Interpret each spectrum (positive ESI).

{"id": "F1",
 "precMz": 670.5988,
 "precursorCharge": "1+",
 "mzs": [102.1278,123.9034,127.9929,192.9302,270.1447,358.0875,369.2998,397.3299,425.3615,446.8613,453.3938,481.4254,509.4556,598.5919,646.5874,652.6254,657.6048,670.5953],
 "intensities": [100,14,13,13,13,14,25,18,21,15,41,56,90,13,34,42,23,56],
 "annotation": ["","","","","","","C22H41O4+","C24H45O4+","C26H49O4+","","C28H53O4+","C30H57O4+","C32H61O4+","","","","","C40H80NO6+ (precursor)"]}
Interpretation: The ion is C40H80NO6+. It comes off at 8.6 min. Collision energy 23.

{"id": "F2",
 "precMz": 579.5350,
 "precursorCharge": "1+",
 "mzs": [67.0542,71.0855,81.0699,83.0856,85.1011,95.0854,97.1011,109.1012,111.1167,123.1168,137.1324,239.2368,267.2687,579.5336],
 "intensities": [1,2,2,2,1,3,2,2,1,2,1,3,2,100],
 "annotation": ["C5H7+","C5H11+","C6H9+","C6H11+","C6H13+","C7H11+","C7H13+","C8H13+","C8H15+","C9H15+","C10H17+","C16H31O+","C18H35O+","C37H71O4+ (precursor)"]}
Interpretation: The ion is C37H71O4+. It comes off at 8.6 min. Collision energy 23.

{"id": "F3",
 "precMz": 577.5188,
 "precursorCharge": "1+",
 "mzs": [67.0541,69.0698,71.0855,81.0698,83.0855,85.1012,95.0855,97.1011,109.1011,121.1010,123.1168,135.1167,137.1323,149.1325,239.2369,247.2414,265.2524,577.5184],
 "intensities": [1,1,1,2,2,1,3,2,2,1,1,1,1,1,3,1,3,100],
 "annotation": ["C5H7+","C5H9+","C5H11+","C6H9+","C6H11+","C6H13+","C7H11+","C7H13+","C8H13+","C9H13+","C9H15+","C10H15+","C10H17+","C11H17+","C16H31O+","C18H31+","C18H33O+","C37H69O4+ (precursor)"]}
Interpretation: The ion is C37H69O4+. Class: Glycerolipids. It comes off at 8.6 min. Collision energy 23.

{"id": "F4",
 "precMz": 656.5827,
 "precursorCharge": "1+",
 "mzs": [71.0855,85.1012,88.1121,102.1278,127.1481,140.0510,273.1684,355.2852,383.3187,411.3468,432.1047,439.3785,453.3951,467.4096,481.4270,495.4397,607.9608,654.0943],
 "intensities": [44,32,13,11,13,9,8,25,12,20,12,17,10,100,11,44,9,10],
 "annotation": ["C5H11+","C6H13+","","","C9H19+","","","","","C25H47O4+","","C27H51O4+","","C29H55O4+","","C31H59O4+","",""]}
Interpretation: The ion is C39H78NO6+. Class: Glycerolipids. It comes off at 8.6 min. Collision energy 23.

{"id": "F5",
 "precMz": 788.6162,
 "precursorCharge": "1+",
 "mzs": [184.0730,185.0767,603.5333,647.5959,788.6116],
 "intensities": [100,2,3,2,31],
 "annotation": ["C5H15NO4P+","","","","C44H87NO8P+ (precursor)"]}
Interpretation: Fragments are those of a phosphatidylcholine. Mass fits PC 36:1, C44H86NO8P, as [M+H]+. It comes off at 8.6 min. Collision energy 23.

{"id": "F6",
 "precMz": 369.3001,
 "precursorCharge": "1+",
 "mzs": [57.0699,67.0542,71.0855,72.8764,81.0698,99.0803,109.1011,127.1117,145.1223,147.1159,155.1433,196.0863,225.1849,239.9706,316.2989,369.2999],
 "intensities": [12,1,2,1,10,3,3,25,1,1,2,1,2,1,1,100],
 "annotation": ["C4H9+","C5H7+","C5H11+","","C6H9+","C6H11O+","C8H13+","C8H15O+","","","C10H19O+","","C14H25O2+","","","C22H41O4+ (precursor)"]}
Interpretation: The ion is C22H41O4+. Class: Fatty Acyls. Possibly formed in the source. It comes off at 8.6 min. Collision energy 23.

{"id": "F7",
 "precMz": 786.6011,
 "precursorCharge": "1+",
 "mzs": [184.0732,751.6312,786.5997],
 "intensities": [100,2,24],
 "annotation": ["C5H15NO4P+","","C44H85NO8P+ (precursor)"]}
Interpretation: Fragments are those of a phosphatidylcholine. Mass fits PC 36:2, C44H84NO8P, as [M+H]+. It comes off at 8.6 min. Collision energy 23.

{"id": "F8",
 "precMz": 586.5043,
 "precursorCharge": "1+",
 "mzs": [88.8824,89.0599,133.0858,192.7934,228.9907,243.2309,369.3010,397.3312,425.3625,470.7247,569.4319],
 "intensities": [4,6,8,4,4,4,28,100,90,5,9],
 "annotation": ["","","","","","C15H31O2+","","C24H45O4+","C26H49O4+","",""]}
Interpretation: Likely formula C34H64O6 ([M+NH4]+, ion C34H68NO6+). Class: Glycerolipids. It comes off at 8.6 min. Collision energy 23.

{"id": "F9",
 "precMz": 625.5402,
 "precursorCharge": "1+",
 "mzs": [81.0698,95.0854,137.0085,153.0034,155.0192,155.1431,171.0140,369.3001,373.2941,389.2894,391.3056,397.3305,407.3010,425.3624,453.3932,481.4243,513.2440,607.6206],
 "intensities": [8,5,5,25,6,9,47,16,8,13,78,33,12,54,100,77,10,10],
 "annotation": ["C6H9+","C7H11+","C3H5O6+","","","C10H19O+","","C22H41O4+","C21H41O5+","C21H41O6+","C21H43O6+","C24H45O4+","","C26H49O4+","C28H53O4+","C30H57O4+","",""]}
Interpretation: Ion formula probably C38H73O6+. It comes off at 8.6 min. Collision energy 23.

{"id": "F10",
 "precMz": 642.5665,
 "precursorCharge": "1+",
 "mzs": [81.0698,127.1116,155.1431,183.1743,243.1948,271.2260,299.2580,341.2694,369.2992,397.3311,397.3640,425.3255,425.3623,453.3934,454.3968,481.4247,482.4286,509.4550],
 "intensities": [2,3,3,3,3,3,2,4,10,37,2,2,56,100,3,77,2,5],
 "annotation": ["","","","","","","","","C22H41O4+","C24H45O4+","","","C26H49O4+","C28H53O4+","","C30H57O4+","","C32H61O4+"]}
Interpretation: Ion formula probably C38H76NO6+. It comes off at 8.6 min. Collision energy 23.

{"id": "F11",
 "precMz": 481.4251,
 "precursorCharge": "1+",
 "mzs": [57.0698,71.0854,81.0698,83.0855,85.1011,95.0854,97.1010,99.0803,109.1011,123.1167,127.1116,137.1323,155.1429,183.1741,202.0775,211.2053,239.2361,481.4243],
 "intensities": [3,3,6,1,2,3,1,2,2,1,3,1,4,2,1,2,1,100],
 "annotation": ["C4H9+","C5H11+","C6H9+","C6H11+","C6H13+","C7H11+","C7H13+","C6H11O+","C8H13+","C9H15+","C8H15O+","C10H17+","C10H19O+","C12H23O+","","C14H27O+","C16H31O+","C30H57O4+ (precursor)"]}
Interpretation: The ion is C30H57O4+. Class: Glycerolipids. It comes off at 8.6 min. Collision energy 23.

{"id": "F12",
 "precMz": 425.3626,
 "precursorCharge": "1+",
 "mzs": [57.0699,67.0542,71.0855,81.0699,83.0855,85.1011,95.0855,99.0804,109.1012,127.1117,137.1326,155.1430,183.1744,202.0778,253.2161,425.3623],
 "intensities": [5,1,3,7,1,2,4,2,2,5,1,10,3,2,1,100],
 "annotation": ["C4H9+","C5H7+","C5H11+","C6H9+","C6H11+","C6H13+","C7H11+","C6H11O+","C8H13+","C8H15O+","C10H17+","C10H19O+","C12H23O+","","C16H29O2+","C26H49O4+ (precursor)"]}
Interpretation: The ion is C26H49O4+. Possibly formed in the source. It comes off at 8.6 min. Collision energy 23.

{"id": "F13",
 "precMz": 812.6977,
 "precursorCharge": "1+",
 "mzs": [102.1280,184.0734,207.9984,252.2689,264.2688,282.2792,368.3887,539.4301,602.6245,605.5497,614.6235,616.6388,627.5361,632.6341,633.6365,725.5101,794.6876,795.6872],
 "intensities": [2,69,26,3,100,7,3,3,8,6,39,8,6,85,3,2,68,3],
 "annotation": ["","","","","C18H34N+","C18H36NO+","","","C41H80NO+","C39H73O4+","C42H80NO+","C42H82NO+","","C42H82NO2+","","","C48H92NO7+",""]}
Interpretation: Lipid: HexCer 18:1;O2/24:0 (C48H93NO8, [M+H]+). It comes off at 8.6 min. Collision energy 23.

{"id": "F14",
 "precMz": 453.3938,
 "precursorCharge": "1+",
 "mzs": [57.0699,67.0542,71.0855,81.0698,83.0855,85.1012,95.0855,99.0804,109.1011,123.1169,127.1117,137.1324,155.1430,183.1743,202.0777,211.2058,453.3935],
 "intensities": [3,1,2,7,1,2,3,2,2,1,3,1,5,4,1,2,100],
 "annotation": ["C4H9+","C5H7+","C5H11+","C6H9+","C6H11+","C6H13+","C7H11+","C6H11O+","C8H13+","C9H15+","C8H15O+","C10H17+","C10H19O+","C12H23O+","","C14H27O+","C28H53O4+ (precursor)"]}
Interpretation: The ion is C28H53O4+. Possibly formed in the source. It comes off at 8.7 min. Collision energy 23.

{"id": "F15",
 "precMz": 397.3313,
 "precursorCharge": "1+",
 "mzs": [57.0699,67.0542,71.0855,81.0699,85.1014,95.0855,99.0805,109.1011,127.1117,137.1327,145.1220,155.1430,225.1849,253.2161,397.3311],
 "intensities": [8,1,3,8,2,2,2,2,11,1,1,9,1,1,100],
 "annotation": ["C4H9+","C5H7+","C5H11+","C6H9+","C6H13+","C7H11+","C6H11O+","C8H13+","C8H15O+","C10H17+","C8H17O2+","C10H19O+","C14H25O2+","C16H29O2+","C24H45O4+ (precursor)"]}
Interpretation: The ion is C24H45O4+. Class: Fatty Acyls. Possibly formed in the source. It comes off at 8.7 min. Collision energy 23.

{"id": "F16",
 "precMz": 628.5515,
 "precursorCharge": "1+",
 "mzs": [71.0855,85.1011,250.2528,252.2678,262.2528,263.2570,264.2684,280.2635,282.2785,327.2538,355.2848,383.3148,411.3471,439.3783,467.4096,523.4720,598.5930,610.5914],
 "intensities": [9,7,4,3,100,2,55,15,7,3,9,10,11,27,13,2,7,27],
 "annotation": ["C5H11+","C6H13+","C17H32N+","","C18H32N+","","C18H34N+","C18H34NO+","C18H36NO+","","C21H39O4+","C23H43O4+","C25H47O4+","C27H51O4+","C29H55O4+","","",""]}
Interpretation: The ion is C37H74NO6+. Class: Glycerolipids. It comes off at 8.7 min. Collision energy 23.

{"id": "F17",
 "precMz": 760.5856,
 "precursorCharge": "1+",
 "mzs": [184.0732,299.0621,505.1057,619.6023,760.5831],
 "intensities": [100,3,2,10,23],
 "annotation": ["C5H15NO4P+","","","C41H79O3+","C42H83NO8P+ (precursor)"]}
Interpretation: PC 34:1, C42H82NO8P, [M+H]+; phosphatidylcholine by its class-specific fragments. It comes off at 8.7 min. Collision energy 23.

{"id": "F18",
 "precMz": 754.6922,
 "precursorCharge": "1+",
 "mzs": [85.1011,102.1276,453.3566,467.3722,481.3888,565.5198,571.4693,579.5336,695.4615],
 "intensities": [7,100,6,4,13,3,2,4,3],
 "annotation": ["C6H13+","","","","","","","C37H71O4+",""]}
Interpretation: The ion is C46H92NO6+. It comes off at 8.7 min. Collision energy 23.

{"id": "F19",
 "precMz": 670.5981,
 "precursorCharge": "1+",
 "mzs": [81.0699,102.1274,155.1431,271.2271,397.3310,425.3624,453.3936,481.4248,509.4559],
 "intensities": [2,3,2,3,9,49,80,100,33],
 "annotation": ["","","","","C24H45O4+","C26H49O4+","C28H53O4+","C30H57O4+","C32H61O4+"]}
Interpretation: Likely formula C40H76O6 ([M+NH4]+, ion C40H80NO6+). It comes off at 8.7 min. Collision energy 23.

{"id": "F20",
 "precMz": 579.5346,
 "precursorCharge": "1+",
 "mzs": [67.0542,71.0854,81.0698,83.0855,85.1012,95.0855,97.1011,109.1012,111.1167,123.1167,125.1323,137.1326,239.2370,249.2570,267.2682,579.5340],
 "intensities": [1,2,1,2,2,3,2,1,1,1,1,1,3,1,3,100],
 "annotation": ["C5H7+","C5H11+","C6H9+","C6H11+","C6H13+","C7H11+","C7H13+","C8H13+","C8H15+","C9H15+","C9H17+","C10H17+","C16H31O+","C18H33+","C18H35O+","C37H71O4+ (precursor)"]}
Interpretation: The ion is C37H71O4+. Class: Glycerolipids. It comes off at 8.7 min. Collision energy 23.

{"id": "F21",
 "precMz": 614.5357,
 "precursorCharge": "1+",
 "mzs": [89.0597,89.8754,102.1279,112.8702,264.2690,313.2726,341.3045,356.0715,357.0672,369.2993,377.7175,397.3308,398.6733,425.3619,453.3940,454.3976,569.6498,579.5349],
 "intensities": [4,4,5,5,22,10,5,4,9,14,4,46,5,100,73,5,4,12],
 "annotation": ["","","","","C18H34N+","C19H37O3+","C21H41O3+","","","C22H41O4+","","C24H45O4+","","C26H49O4+","C28H53O4+","","",""]}
Interpretation: The ion is C36H72NO6+. Class: Glycerolipids. It comes off at 8.7 min. Collision energy 23.

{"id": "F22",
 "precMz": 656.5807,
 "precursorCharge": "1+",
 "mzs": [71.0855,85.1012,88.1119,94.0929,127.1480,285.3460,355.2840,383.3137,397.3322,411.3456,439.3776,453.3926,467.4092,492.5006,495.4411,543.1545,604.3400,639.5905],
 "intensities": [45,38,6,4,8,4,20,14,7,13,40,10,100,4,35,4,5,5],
 "annotation": ["C5H11+","C6H13+","C5H14N+","","C9H19+","","C21H39O4+","","C24H45O4+","C25H47O4+","C27H51O4+","C28H53O4+","C29H55O4+","","C31H59O4+","","",""]}
Interpretation: Lipid: TG 36:0 (C39H74O6, [M+NH4]+). It comes off at 8.7 min. Collision energy 23.

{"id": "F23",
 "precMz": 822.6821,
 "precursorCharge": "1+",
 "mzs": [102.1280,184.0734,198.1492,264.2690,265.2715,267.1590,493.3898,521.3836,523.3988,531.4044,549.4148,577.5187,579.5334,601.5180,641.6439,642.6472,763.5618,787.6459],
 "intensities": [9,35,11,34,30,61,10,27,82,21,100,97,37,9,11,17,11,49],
 "annotation": ["C6H16N+","","C11H20NO2+","C18H34N+","","C15H23O4+","C30H53O5+","C31H53O6+","C31H55O6+","","C33H57O6+","C37H69O4+","C37H71O4+","C39H69O4+","C41H85O4+","","","C49H87O7+"]}
Interpretation: hexosylceramide; HexCer 18:1;O2/25:2; C49H91NO8; [M+H]+. It comes off at 8.7 min. Collision energy 23.

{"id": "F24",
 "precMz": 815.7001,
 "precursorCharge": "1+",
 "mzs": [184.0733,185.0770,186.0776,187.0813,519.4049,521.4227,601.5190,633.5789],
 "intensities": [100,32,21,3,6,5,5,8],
 "annotation": ["C5H15NO4P+","","","","","","",""]}
Interpretation: [M+H]+ of SM 42:1;O2, C47H95N2O6P (rule-based lipid annotation). It comes off at 8.7 min. Collision energy 23.

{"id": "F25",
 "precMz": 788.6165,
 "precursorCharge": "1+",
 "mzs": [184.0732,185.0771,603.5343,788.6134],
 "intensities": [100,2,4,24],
 "annotation": ["C5H15NO4P+","","C39H71O4+","C44H87NO8P+ (precursor)"]}
Interpretation: [M+H]+ of PC 36:1, C44H86NO8P. It comes off at 8.8 min. Collision energy 23.

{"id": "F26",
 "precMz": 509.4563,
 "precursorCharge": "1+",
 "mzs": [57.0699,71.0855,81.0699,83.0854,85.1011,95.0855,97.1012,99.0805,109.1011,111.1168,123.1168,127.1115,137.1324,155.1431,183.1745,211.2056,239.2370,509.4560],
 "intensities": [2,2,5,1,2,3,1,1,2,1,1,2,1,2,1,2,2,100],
 "annotation": ["C4H9+","C5H11+","C6H9+","C6H11+","C6H13+","C7H11+","C7H13+","C6H11O+","C8H13+","C8H15+","C9H15+","C8H15O+","C10H17+","C10H19O+","C12H23O+","C14H27O+","C16H31O+","C32H61O4+ (precursor)"]}
Interpretation: The ion is C32H61O4+. Class: Glycerolipids. Possibly formed in the source. It comes off at 8.8 min. Collision energy 23.

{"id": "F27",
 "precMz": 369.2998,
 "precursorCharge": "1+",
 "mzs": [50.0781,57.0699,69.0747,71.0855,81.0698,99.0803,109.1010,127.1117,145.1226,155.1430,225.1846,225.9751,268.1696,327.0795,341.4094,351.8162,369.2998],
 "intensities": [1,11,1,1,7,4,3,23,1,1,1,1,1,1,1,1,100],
 "annotation": ["","C4H9+","","C5H11+","C6H9+","C6H11O+","C8H13+","C8H15O+","","","","","","","","","C22H41O4+ (precursor)"]}
Interpretation: The ion is C22H41O4+. It comes off at 8.8 min. Collision energy 23.

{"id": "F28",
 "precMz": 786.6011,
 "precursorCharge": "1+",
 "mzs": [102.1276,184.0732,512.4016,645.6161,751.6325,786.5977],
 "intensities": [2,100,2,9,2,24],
 "annotation": ["","C5H15NO4P+","","C43H81O3+","","C44H85NO8P+ (precursor)"]}
Interpretation: Fragments are those of a phosphatidylcholine. Mass fits PC 36:2, C44H84NO8P, as [M+H]+. It comes off at 8.8 min. Collision energy 23.

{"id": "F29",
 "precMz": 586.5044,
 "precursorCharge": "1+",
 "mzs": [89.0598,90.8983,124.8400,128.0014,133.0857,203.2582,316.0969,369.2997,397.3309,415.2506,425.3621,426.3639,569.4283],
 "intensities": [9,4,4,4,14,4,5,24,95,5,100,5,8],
 "annotation": ["","","","","","","","C22H41O4+","C24H45O4+","","C26H49O4+","",""]}
Interpretation: Ion formula probably C34H68NO6+. It comes off at 8.8 min. Collision energy 23.

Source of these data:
Sample origin: Homo sapiens
Instrument: Thermo Orbitrap Exploris 240
Treatment: HCMV infection (TB40/E-GFP)
Strain: HFF-hTERT fibroblasts
Time: 72 hours post infection
Material: cultured fibroblast cells
Sample: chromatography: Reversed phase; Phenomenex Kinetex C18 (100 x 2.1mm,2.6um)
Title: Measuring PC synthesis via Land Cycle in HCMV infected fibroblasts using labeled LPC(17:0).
